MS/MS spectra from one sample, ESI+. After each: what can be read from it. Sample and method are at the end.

{"title": "S1", "parentMz": 241.1547, "chargeState": "1+", "mass_to_charge": [116.071, 128.108, 144.102, 152.108, 165.063, 166.071, 168.090, 168.103, 178.094, 195.074, 196.097, 197.099, 198.104, 213.158, 213.163, 214.162, 241.155], "h": [1, 2, 4, 1, 1, 1, 1, 3, 1, 1, 11, 2, 1, 1, 1, 1, 100], "ion": ["C5H10NO2+", "C7H14NO+", "C7H14NO2+ (C5H7NO lost)", "C9H14NO+ (C3H7NO2 lost)", "", "", "", "C9H14NO2+ (C3H7NO lost)", "", "", "C10H14NO3+ (C2H7N lost)", "", "", "", "", "", "precursor"]}
Composition C12H21N2O3+; not identified further. RT = 0.8 min CE 15.

{"title": "S2", "parentMz": 203.0818, "chargeState": "1+", "mass_to_charge": [103.055, 130.066, 131.069, 157.077], "h": [11, 100, 13, 41], "ion": ["", "C9H8N+ (C2H3NO2 lost)", "", "C10H9N2+ (CH2O2 lost)"]}
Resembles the [M+H]+ spectrum of Indole-3-acetyl-L-alanine (CC(NC(=O)Cc1c[nH]c2ccccc12)C(=O)O, m/z 247.1077); the precursor differs by -C2H4O. So [M+H]+ of C11H10N2O2. Treat the relationship as a lead only. RT = 1.1 min CE 15.

{"title": "S3", "parentMz": 262.0378, "chargeState": "1+", "mass_to_charge": [107.050, 109.065, 118.064, 119.050, 120.050, 123.045, 136.076, 137.080, 147.044, 216.030, 216.035], "h": [4, 5, 5, 34, 6, 10, 100, 7, 4, 6, 8], "ion": ["C7H7O+", "C7H9O+", "C8H8N+", "C8H7O+", "", "C7H7O2+", "C8H10NO+", "", "", "", "C8H10NO4S+ (CH2O2 lost)"]}
Likely formula C9H11NO6S ([M+H]+, ion C9H12NO6S+). Likely class: Carboxylic acids and derivatives. RT = 1.2 min CE 15.
Structure candidates for C9H11NO6S [M+H]+, most likely first: tyrosine O-sulfate, NC(Cc1ccc(OS(=O)(=O)O)cc1)C(=O)O (50%); other (50%)

{"title": "S4", "parentMz": 203.0817, "chargeState": "1+", "mass_to_charge": [103.055, 130.066, 131.067, 140.052, 157.077, 158.078], "h": [6, 100, 13, 4, 38, 4], "ion": ["", "C9H8N+ (C2H3NO2 lost)", "", "", "C10H9N2+ (CH2O2 lost)", ""]}
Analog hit: Indole-3-acetyl-L-alanine | CC(NC(=O)Cc1c[nH]c2ccccc12)C(=O)O | [M+H]+ | delta -44.0262 | -C2H4O. That gives C11H10N2O2 ([M+H]+). The formula is firmer than the structure. RT = 1.6 min CE 15.

{"title": "S5", "parentMz": 254.1153, "chargeState": "1+", "mass_to_charge": [104.050, 116.050, 141.045, 143.061, 168.056, 195.067, 210.078, 212.093, 237.089, 238.091, 254.115], "h": [7, 4, 9, 4, 9, 9, 4, 4, 59, 8, 100], "ion": ["C7H6N+", "C8H6N+", "C9H5N2+", "C9H7N2+", "C10H6N3+ (C2H6N4 lost)", "C11H7N4+ (CH5N3 lost)", "C11H8N5+ (CH4N2 lost)", "C11H10N5+ (CH2N2 lost)", "C12H9N6+ (NH3 lost)", "", "precursor"]}
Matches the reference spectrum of Triamterene. Formula C12H11N7, ion [M+H]+, structure Nc1nc(N)c2nc(-c3ccccc3)c(N)nc2n1. Class: Organoheterocyclic compounds / Pteridines and derivatives. RT = 2.3 min CE 15.

{"title": "S6", "parentMz": 374.1263, "chargeState": "1+", "mass_to_charge": [102.092, 103.055, 103.095, 119.086, 123.044, 131.049, 132.053, 147.080, 149.060, 163.007, 165.092, 170.117, 184.134, 193.085, 276.162, 294.170, 295.169, 295.177], "h": [48, 31, 4, 7, 12, 51, 6, 7, 20, 5, 4, 5, 5, 16, 7, 100, 11, 7], "ion": ["C5H12NO+", "C8H7+", "", "C9H11+", "C7H7O2+", "C9H7O+", "", "C10H11O+", "C9H9O2+", "C5H7O4S+", "C10H13O2+", "C9H16NO2+", "C10H18NO2+", "C11H13O3+", "C16H22NO3+ (H2O4S lost)", "C16H24NO4+ (SO3 lost)", "", ""]}
Likely formula C16H23NO7S ([M+H]+, ion C16H24NO7S+). RT = 2.8 min CE 15.
Structure candidates for C16H23NO7S [M+H]+, most likely first: O=C(CCCCc1ccc(O)c(OS(=O)(=O)O)c1)N1CCC(O)CC1 (31%); other (69%)

{"title": "S7", "parentMz": 233.1174, "chargeState": "1+", "mass_to_charge": [109.065, 115.055, 117.070, 118.922, 121.065, 123.042, 129.069, 132.904, 137.061, 145.099, 158.075, 163.075, 174.068, 175.074, 175.920, 177.092, 189.091, 191.110], "h": [44, 14, 26, 16, 20, 16, 28, 23, 70, 17, 20, 25, 54, 22, 29, 100, 77, 26], "ion": ["C7H9O+", "C9H7+", "C9H9+", "", "C8H9O+", "", "C10H9+", "", "C8H9O2+ (C6H8O lost)", "", "", "C10H11O2+ (C4H6O lost)", "", "", "", "C11H13O2+ (C3H4O lost)", "C12H13O2+ (C2H4O lost)", ""]}
Composition C14H17O3+; not identified further. RT = 4.0 min CE 15.

{"title": "S8", "parentMz": 167.0704, "chargeState": "1+", "mass_to_charge": [105.070, 109.079, 121.065, 122.068], "h": [4, 5, 100, 5], "ion": ["C8H9+ (CH2O3 lost)", "", "C8H9O+ (CH2O2 lost)", ""]}
Composition C9H11O3+; not identified further. RT = 4.9 min CE 15.

{"title": "S9", "parentMz": 452.1909, "chargeState": "1+", "mass_to_charge": [123.045, 138.092, 276.159, 277.163], "h": [22, 14, 100, 23], "ion": ["C7H7O2+", "C8H12NO+", "C16H22NO3+", ""]}
Likely formula C22H29NO9 ([M+H]+, ion C22H30NO9+). Likely class: Organooxygen compounds. RT = 5.1 min CE 15.
Structure candidates for C22H29NO9 [M+H]+, most likely first: O=C(O)C1OC(Oc2cc(CCC=CC(=O)N3CCCCC3)ccc2O)C(O)C(O)C1O (in silico) (8%); O=C(O)C1OC(Oc2ccc(CCC=CC(=O)N3CCCCC3)cc2O)C(O)C(O)C1O (in silico) (3%); other (89%)

{"title": "S10", "parentMz": 290.1748, "chargeState": "1+", "mass_to_charge": [122.036, 137.060, 138.063, 138.092, 290.175], "h": [18, 100, 14, 20, 25], "ion": ["", "C8H9O2+", "", "C8H12NO+", "precursor"]}
Composition C17H24NO3+; not identified further. Likely class: Phenols. RT = 5.8 min CE 15.

{"title": "S11", "parentMz": 466.2064, "chargeState": "1+", "mass_to_charge": [137.060, 138.092, 290.175, 291.178], "h": [29, 4, 100, 17], "ion": ["C8H9O2+", "C8H12NO+", "C17H24NO3+", ""]}
Likely formula C23H31NO9 ([M+H]+, ion C23H32NO9+). Likely class: Organooxygen compounds. RT = 5.8 min CE 15.
Structure candidates for C23H31NO9 [M+H]+, most likely first: COc1cc(CCC=CC(=O)N2CCCCC2)ccc1OC1OC(C(=O)O)C(O)C(O)C1O (in silico) (19%); other (81%)

{"title": "S12", "parentMz": 292.1903, "chargeState": "1+", "mass_to_charge": [103.054, 107.049, 112.076, 122.039, 127.101, 131.050, 132.055, 133.065, 137.059, 137.064, 147.081, 154.125, 163.075, 168.139, 207.101, 207.106, 292.189, 292.194], "h": [57, 7, 42, 8, 10, 100, 13, 11, 21, 7, 26, 14, 34, 85, 30, 7, 29, 22], "ion": ["C8H7+", "C7H7O+", "C6H10NO+", "", "", "C9H7O+", "", "C9H9O+", "C8H9O2+", "", "C10H11O+", "", "C10H11O2+", "C10H18NO+", "C12H15O3+ (C5H11N lost)", "", "precursor", "precursor"]}
Composition C17H26NO3+; not identified further. RT = 6.1 min CE 15.

{"title": "S13", "parentMz": 329.2107, "chargeState": "1+", "mass_to_charge": [105.070, 128.062, 131.085, 141.070, 143.086, 145.101, 157.101, 159.082, 159.117, 169.101, 175.113, 181.102, 183.116, 185.097, 251.180, 253.195, 269.189, 329.211], "h": [37, 27, 35, 25, 27, 23, 27, 28, 21, 26, 39, 23, 22, 34, 22, 38, 28, 100], "ion": ["C8H9+", "", "C10H11+", "C11H9+", "C11H11+", "C11H13+", "C12H13+", "", "C12H15+", "C13H13+", "C12H15O+", "C14H13+", "C14H15+", "C13H13O+", "C19H23+ (C2H6O3 lost)", "C19H25+ (C2H4O3 lost)", "C19H25O+ (C2H4O2 lost)", "precursor"]}
Composition C21H29O3+; not identified further. RT = 6.3 min CE 15.

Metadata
Acquired on: Waters SYNAPT G2-S
